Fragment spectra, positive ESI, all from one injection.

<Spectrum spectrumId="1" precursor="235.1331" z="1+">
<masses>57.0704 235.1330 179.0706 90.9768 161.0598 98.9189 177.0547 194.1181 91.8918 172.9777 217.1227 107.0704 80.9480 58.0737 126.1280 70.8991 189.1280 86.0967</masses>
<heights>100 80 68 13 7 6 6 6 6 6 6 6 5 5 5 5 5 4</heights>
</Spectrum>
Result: Ion C14H19O3+, likely [M+H]+ of C14H18O3; structure open. Confidence 0.94. Observed at 4.7 min.
Fragment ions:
- 57.0704 = C4H9+ loss of C10H10O3
- 107.0704 = C4H11O3+ loss of C10H8
- 161.0598 = C10H9O2+ loss of C4H10O
- 177.0547 = C10H9O3+ loss of C4H10
- 179.0706 = C10H11O3+ loss of C4H8
- 189.1280 = C13H17O+ loss of CH2O2
- 217.1227 = C14H17O2+ loss of H2O
- 235.1330 = C14H19O3+ precursor
Chance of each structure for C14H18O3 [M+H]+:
- 7-tert-butyl-5,8-dihydroxy-3,4-dihydro-2H-naphthalen-1-one, CC(C)(C)c1cc(O)c2c(c1O)C(=O)CCC2 (9%)
- 1-(3-acetyl-5-tert-butyl-2-hydroxyphenyl)ethanone, CC(=O)c1cc(C(C)(C)C)cc(C(C)=O)c1O (4%)
- CC(C)(C)c1cc(C(=O)O)c(O)c2c1CCC2 (4%)
- none of these (83%)

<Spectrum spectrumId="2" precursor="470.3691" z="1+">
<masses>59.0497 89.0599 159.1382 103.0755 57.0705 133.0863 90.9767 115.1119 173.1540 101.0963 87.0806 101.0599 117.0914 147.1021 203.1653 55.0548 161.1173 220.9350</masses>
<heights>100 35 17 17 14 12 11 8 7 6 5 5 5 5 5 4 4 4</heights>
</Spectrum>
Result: Ion C23H52NO8+, likely [M+NH4]+ of C23H48O8; structure open. Class: Organooxygen compounds. Confidence 0.96. Observed at 4.7 min.
Fragment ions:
- 55.0548 = C4H7+
- 57.0705 = C4H9+
- 59.0497 = C3H7O+
- 87.0806 = C5H11O+
- 89.0599 = C4H9O2+
- 101.0599 = C5H9O2+
- 101.0963 = C6H13O+
- 103.0755 = C5H11O2+
- 115.1119 = C7H15O+
- 117.0914 = C6H13O2+
- 133.0863 = C6H13O3+
- 147.1021 = C7H15O3+
- 159.1382 = C9H19O2+
- 161.1173 = C8H17O3+
- 173.1540 = C10H21O2+
- 203.1653 = C11H23O3+
Chance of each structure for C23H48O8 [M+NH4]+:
- CCCCOCCCOCCOCCOCCOCCOCCOCCOCCCC (in silico) (8%)
- CCCCCOCCOCCOCCOCCOCCOCCOCCOCCCC (4%)
- none of these (88%)

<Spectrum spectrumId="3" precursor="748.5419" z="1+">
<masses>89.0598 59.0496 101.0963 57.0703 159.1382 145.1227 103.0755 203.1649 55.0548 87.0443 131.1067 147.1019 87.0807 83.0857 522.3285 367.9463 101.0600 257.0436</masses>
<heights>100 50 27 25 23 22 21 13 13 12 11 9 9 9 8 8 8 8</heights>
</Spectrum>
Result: Ion C36H78NO14+, likely [M+NH4]+ of C36H74O14; structure open. Class: Organooxygen compounds. Confidence 0.92. Observed at 4.7 min.
Fragment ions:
- 55.0548 = C4H7+
- 57.0703 = C4H9+
- 59.0496 = C3H7O+
- 83.0857 = C6H11+
- 87.0443 = C4H7O2+
- 87.0807 = C5H11O+
- 89.0598 = C4H9O2+
- 101.0600 = C5H9O2+
- 101.0963 = C6H13O+
- 103.0755 = C5H11O2+
- 131.1067 = C7H15O2+
- 145.1227 = C8H17O2+
- 147.1019 = C7H15O3+
- 159.1382 = C9H19O2+
- 203.1649 = C11H23O3+

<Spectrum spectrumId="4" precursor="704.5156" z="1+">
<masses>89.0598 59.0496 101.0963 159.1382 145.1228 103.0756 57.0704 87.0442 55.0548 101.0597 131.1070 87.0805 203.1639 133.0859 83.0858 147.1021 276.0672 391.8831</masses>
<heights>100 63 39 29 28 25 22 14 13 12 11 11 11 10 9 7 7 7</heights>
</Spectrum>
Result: Ion C34H74NO13+, likely [M+NH4]+ of C34H70O13; structure open. Class: Organooxygen compounds. Confidence 0.94. Observed at 4.8 min.
Fragment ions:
- 55.0548 = C4H7+
- 57.0704 = C4H9+
- 59.0496 = C3H7O+
- 83.0858 = C6H11+
- 87.0442 = C4H7O2+
- 87.0805 = C5H11O+
- 89.0598 = C4H9O2+
- 101.0597 = C5H9O2+
- 101.0963 = C6H13O+
- 103.0756 = C5H11O2+
- 131.1070 = C7H15O2+
- 133.0859 = C6H13O3+
- 145.1228 = C8H17O2+
- 147.1021 = C7H15O3+
- 159.1382 = C9H19O2+
- 203.1639 = C11H23O3+

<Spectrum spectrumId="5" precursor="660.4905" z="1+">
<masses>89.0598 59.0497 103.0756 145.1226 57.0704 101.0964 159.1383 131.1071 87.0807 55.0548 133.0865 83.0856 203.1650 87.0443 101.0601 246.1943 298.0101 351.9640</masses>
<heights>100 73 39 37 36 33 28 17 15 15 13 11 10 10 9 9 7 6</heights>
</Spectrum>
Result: Ion C32H70NO12+, likely [M+NH4]+ of C32H66O12; structure open. Class: Organooxygen compounds. Confidence 0.96. Observed at 4.8 min.
Fragment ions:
- 55.0548 = C4H7+
- 57.0704 = C4H9+
- 59.0497 = C3H7O+
- 83.0856 = C6H11+
- 87.0443 = C4H7O2+
- 87.0807 = C5H11O+
- 89.0598 = C4H9O2+
- 101.0601 = C5H9O2+
- 101.0964 = C6H13O+
- 103.0756 = C5H11O2+
- 131.1071 = C7H15O2+
- 133.0865 = C6H13O3+
- 145.1226 = C8H17O2+
- 159.1383 = C9H19O2+
- 203.1650 = C11H23O3+

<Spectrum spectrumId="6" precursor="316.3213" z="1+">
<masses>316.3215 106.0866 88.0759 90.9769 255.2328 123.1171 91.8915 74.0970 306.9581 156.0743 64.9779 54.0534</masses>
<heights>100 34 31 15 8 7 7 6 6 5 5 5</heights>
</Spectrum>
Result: Composition C19H42NO2+; not identified further. Confidence 1.00. Observed at 4.9 min.
Fragment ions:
- 123.1171 = C9H15+ loss of C10H27NO2
- 316.3215 = C19H42NO2+ precursor

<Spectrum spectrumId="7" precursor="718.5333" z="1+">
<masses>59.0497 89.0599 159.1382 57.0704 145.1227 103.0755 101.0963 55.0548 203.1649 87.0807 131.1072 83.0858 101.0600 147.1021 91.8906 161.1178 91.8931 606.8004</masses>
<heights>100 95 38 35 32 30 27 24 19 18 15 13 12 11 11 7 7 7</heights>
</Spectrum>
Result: Ion C35H76NO13+, likely [M+NH4]+ of C35H72O13; structure open. Class: Organooxygen compounds. Confidence 0.94. Observed at 5.0 min.
Fragment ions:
- 55.0548 = C4H7+
- 57.0704 = C4H9+
- 59.0497 = C3H7O+
- 83.0858 = C6H11+
- 87.0807 = C5H11O+
- 89.0599 = C4H9O2+
- 101.0600 = C5H9O2+
- 101.0963 = C6H13O+
- 103.0755 = C5H11O2+
- 131.1072 = C7H15O2+
- 145.1227 = C8H17O2+
- 147.1021 = C7H15O3+
- 159.1382 = C9H19O2+
- 161.1178 = C8H17O3+
- 203.1649 = C11H23O3+

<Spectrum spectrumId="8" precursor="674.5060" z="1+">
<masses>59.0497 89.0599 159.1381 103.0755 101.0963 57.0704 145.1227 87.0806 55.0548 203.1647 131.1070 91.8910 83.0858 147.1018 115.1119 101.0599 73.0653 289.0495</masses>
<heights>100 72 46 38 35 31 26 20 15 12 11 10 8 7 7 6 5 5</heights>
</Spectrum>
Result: Ion C33H72NO12+, likely [M+NH4]+ of C33H68O12; structure open. Class: Organooxygen compounds. Confidence 0.91. Observed at 5.1 min.
Fragment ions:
- 55.0548 = C4H7+
- 57.0704 = C4H9+
- 59.0497 = C3H7O+
- 73.0653 = C4H9O+
- 83.0858 = C6H11+
- 87.0806 = C5H11O+
- 89.0599 = C4H9O2+
- 101.0599 = C5H9O2+
- 101.0963 = C6H13O+
- 103.0755 = C5H11O2+
- 115.1119 = C7H15O+
- 131.1070 = C7H15O2+
- 145.1227 = C8H17O2+
- 147.1018 = C7H15O3+
- 159.1381 = C9H19O2+
- 203.1647 = C11H23O3+

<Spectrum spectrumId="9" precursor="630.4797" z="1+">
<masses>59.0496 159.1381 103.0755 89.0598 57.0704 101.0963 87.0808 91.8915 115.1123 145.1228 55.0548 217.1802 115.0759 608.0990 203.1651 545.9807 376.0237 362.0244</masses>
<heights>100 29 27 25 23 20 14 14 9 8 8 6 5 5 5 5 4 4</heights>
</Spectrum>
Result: Ion C31H68NO11+, likely [M+NH4]+ of C31H64O11; structure open. Class: Organooxygen compounds. Confidence 0.94. Observed at 5.1 min.
Fragment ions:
- 55.0548 = C4H7+
- 57.0704 = C4H9+
- 59.0496 = C3H7O+
- 87.0808 = C5H11O+
- 89.0598 = C4H9O2+
- 101.0963 = C6H13O+
- 103.0755 = C5H11O2+
- 115.0759 = C6H11O2+
- 115.1123 = C7H15O+
- 145.1228 = C8H17O2+
- 159.1381 = C9H19O2+
- 203.1651 = C11H23O3+
- 217.1802 = C12H25O3+

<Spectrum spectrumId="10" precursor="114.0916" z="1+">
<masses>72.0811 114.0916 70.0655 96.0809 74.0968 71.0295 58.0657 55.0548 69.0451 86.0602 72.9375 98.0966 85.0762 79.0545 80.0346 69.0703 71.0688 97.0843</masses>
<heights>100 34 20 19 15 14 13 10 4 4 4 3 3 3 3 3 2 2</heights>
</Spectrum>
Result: Composition C6H12NO+; not identified further. Confidence 1.00. Observed at 5.2 min.
Fragment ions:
- 55.0548 = C4H7+ loss of C2H5NO
- 58.0657 = C3H8N+ loss of C3H4O
- 70.0655 = C4H8N+ loss of C2H4O
- 72.0811 = C4H10N+ loss of C2H2O
- 96.0809 = C6H10N+ loss of H2O
- 114.0916 = C6H12NO+ precursor

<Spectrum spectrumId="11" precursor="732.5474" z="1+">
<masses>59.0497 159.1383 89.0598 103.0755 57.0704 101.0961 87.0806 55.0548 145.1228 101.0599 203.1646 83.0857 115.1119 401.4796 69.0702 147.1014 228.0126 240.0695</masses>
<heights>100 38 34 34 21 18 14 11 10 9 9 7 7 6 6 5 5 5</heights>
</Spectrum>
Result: Ion C36H78NO13+, likely [M+NH4]+ of C36H74O13; structure open. Class: Organooxygen compounds. Confidence 0.93. Observed at 5.3 min.
Fragment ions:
- 55.0548 = C4H7+
- 57.0704 = C4H9+
- 59.0497 = C3H7O+
- 69.0702 = C5H9+
- 83.0857 = C6H11+
- 87.0806 = C5H11O+
- 89.0598 = C4H9O2+
- 101.0599 = C5H9O2+
- 101.0961 = C6H13O+
- 103.0755 = C5H11O2+
- 115.1119 = C7H15O+
- 145.1228 = C8H17O2+
- 147.1014 = C7H15O3+
- 159.1383 = C9H19O2+
- 203.1646 = C11H23O3+

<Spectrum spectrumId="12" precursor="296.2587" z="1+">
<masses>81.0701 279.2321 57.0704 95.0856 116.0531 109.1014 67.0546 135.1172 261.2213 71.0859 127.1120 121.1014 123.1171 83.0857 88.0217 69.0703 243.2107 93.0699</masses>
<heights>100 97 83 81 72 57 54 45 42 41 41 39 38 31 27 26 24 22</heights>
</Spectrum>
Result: Composition C18H34NO2+; not identified further. Confidence 1.00. Observed at 5.4 min.
Fragment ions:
- 57.0704 = C4H9+
- 67.0546 = C5H7+
- 69.0703 = C5H9+
- 71.0859 = C5H11+
- 81.0701 = C6H9+
- 83.0857 = C6H11+
- 93.0699 = C7H9+
- 95.0856 = C7H11+
- 109.1014 = C8H13+ loss of C10H21NO2
- 121.1014 = C9H13+ loss of C9H21NO2
- 123.1171 = C9H15+ loss of C9H19NO2
- 127.1120 = C8H15O+ loss of C10H19NO
- 135.1172 = C10H15+ loss of C8H19NO2
- 243.2107 = C18H27+ loss of 2 H2O + NH3
- 261.2213 = C18H29O+ loss of H2O + NH3
- 279.2321 = C18H31O2+ loss of NH3

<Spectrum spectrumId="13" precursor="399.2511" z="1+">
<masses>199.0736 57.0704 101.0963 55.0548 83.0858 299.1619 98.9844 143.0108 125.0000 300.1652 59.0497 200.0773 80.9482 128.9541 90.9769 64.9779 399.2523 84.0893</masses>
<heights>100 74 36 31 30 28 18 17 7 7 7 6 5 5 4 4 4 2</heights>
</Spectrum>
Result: Tri(butoxyethyl)phosphate, CCCCOCCOP(=O)(OCCOCCCC)OCCOCCCC; C18H39O7P, [M+H]+. No standard was run. Class: Organic phosphoric acids and derivatives. Confidence 0.96. Observed at 5.6 min.
Fragment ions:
- 55.0548 = C4H7+
- 57.0704 = C4H9+ from *CCCC
- 59.0497 = C3H7O+
- 83.0858 = C6H11+
- 98.9844 = H4O4P+
- 101.0963 = C6H13O+ from *CCOCCCC
- 125.0000 = C2H6O4P+
- 143.0108 = C2H8O5P+
- 199.0736 = C6H16O5P+
- 299.1619 = C12H28O6P+ from *OP(=O)(OCCOCCCC)OCCOCCCC
- 399.2523 = C18H40O7P+ precursor
Chance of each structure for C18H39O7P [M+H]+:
- Tri(butoxyethyl)phosphate, CCCCOCCOP(=O)(OCCOCCCC)OCCOCCCC (96%)
- none of these (4%)

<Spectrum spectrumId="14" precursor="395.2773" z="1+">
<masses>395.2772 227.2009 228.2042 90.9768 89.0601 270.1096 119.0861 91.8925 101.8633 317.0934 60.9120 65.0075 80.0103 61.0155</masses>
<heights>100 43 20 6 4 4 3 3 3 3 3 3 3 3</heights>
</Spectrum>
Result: Ion C21H40NaO5+, likely [M+Na]+ of C21H40O5; structure open. This ion alone may not settle the call. Confidence 0.92. Observed at 5.8 min.
Fragment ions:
- 119.0861 = C9H11+
- 227.2009 = C14H27O2+ loss of C7H13NaO3
- 395.2772 = C21H40NaO5+ precursor

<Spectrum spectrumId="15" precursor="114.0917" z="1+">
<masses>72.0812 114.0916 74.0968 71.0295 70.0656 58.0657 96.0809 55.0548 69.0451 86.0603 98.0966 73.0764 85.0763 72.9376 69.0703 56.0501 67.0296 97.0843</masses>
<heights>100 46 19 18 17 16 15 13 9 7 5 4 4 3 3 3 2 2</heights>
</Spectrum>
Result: Composition C6H12NO+; not identified further. Confidence 1.00. Observed at 5.9 min.
Fragment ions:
- 55.0548 = C4H7+ loss of C2H5NO
- 58.0657 = C3H8N+ loss of C3H4O
- 70.0656 = C4H8N+ loss of C2H4O
- 72.0812 = C4H10N+ loss of C2H2O
- 86.0603 = C4H8NO+ loss of C2H4
- 96.0809 = C6H10N+ loss of H2O
- 114.0916 = C6H12NO+ precursor

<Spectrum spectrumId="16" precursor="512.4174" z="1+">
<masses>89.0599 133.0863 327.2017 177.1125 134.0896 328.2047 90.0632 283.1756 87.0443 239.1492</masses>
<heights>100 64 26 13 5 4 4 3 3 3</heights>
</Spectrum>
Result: Ion C26H58NO8+, likely [M+NH4]+ of C26H54O8; structure open. Class: Organooxygen compounds. Confidence 0.96. Observed at 5.9 min.
Fragment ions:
- 89.0599 = C4H9O2+
- 133.0863 = C6H13O3+
- 177.1125 = C8H17O4+
- 327.2017 = C14H31O8+ loss of C12H27N
Chance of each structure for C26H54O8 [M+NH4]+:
- Dodecylheptaglycol, CCCCCCCCCCCCOCCOCCOCCOCCOCCOCCOCCO (30%)
- CCCCCCCCCCC(C)OCCOCCOCCOCCOCCOCCOCCO (in silico) (5%)
- none of these (65%)

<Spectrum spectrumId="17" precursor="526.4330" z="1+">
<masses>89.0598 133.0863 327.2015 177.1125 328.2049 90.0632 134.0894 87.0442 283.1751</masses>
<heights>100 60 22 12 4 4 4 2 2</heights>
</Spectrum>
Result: Ion C27H60NO8+, likely [M+NH4]+ of C27H56O8; structure open. Class: Organooxygen compounds. Confidence 0.99. Observed at 6.2 min.
Fragment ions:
- 327.2015 = C14H31O8+ loss of C13H29N
Chance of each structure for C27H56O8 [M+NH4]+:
- CCCCCCCCCCCCCOCCOCCOCCOCCOCCOCCOCCO (19%)
- CCCCCCCCCCCC(C)OCCOCCOCCOCCOCCOCCOCCO (in silico) (10%)
- none of these (71%)

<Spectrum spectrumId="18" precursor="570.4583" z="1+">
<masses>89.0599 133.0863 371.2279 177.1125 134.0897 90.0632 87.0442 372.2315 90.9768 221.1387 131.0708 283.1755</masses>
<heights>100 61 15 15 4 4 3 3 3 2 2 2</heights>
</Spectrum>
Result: Ion C29H64NO9+, likely [M+NH4]+ of C29H60O9; structure open. Class: Organooxygen compounds. Confidence 0.96. Observed at 6.2 min.
Fragment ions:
- 89.0599 = C4H9O2+
- 133.0863 = C6H13O3+
- 177.1125 = C8H17O4+
- 371.2279 = C16H35O9+ loss of C13H29N
Chance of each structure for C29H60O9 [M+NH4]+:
- CCCCCCCCCCCC(C)OCCOCCOCCOCCOCCOCCOCCOCCO (26%)
- CCCCCCCCCCCCCOCCOCCOCCOCCOCCOCCOCCOCCO (14%)
- CCCCCCCCCCC(CC)OCCOCCOCCOCCOCCOCCOCCOCCO (in silico) (4%)
- CCCCCCC(CCCCCC)OCCOCCOCCOCCOCCOCCOCCOCCO (in silico) (3%)
- none of these (53%)

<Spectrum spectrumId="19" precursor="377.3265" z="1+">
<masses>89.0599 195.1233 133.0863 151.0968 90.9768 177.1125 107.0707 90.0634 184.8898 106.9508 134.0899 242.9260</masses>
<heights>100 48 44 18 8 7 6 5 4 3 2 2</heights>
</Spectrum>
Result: Ion C21H45O5+, likely [M+H]+ of C21H44O5; structure open. Class: Organooxygen compounds. Confidence 0.99. Observed at 6.3 min.
Fragment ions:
- 107.0707 = C4H11O3+
- 151.0968 = C6H15O4+
- 195.1233 = C8H19O5+ loss of C13H26
Chance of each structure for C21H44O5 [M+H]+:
- 2-[2-[2-(2-tridecoxyethoxy)ethoxy]ethoxy]ethanol, CCCCCCCCCCCCCOCCOCCOCCOCCO (46%)
- 2-[2-[2-[2-(11-methyldodecoxy)ethoxy]ethoxy]ethoxy]ethanol, CC(C)CCCCCCCCCCOCCOCCOCCOCCO (3%)
- none of these (51%)

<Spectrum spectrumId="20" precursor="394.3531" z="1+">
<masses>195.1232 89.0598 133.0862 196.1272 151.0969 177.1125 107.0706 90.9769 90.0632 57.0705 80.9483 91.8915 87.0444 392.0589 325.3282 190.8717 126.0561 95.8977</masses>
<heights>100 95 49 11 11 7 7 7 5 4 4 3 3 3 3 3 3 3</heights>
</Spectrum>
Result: Ion C21H48NO5+, likely [M+NH4]+ of C21H44O5; structure open. Class: Organooxygen compounds. Confidence 0.98. Observed at 6.5 min.
Fragment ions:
- 57.0705 = C4H9+
- 107.0706 = C4H11O3+
- 151.0969 = C6H15O4+
- 195.1232 = C8H19O5+ loss of C13H29N
Chance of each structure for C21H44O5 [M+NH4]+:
- 2-[2-[2-(2-tridecoxyethoxy)ethoxy]ethoxy]ethanol, CCCCCCCCCCCCCOCCOCCOCCOCCO (13%)
- 2-[2-[2-(2-tridecan-7-yloxyethoxy)ethoxy]ethoxy]ethanol, CCCCCCC(CCCCCC)OCCOCCOCCOCCO (6%)
- CCCCCCCCCCCC(C)OCCOCCOCCOCCO (in silico) (4%)
- none of these (77%)

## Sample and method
Organism or sample type: Homo sapiens
Instrument: Q Exactive
Study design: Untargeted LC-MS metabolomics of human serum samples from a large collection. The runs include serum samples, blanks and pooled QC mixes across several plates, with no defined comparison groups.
Sample metadata: material: serum
Project: U19 T1000 Serum Untargeted Metabolomics
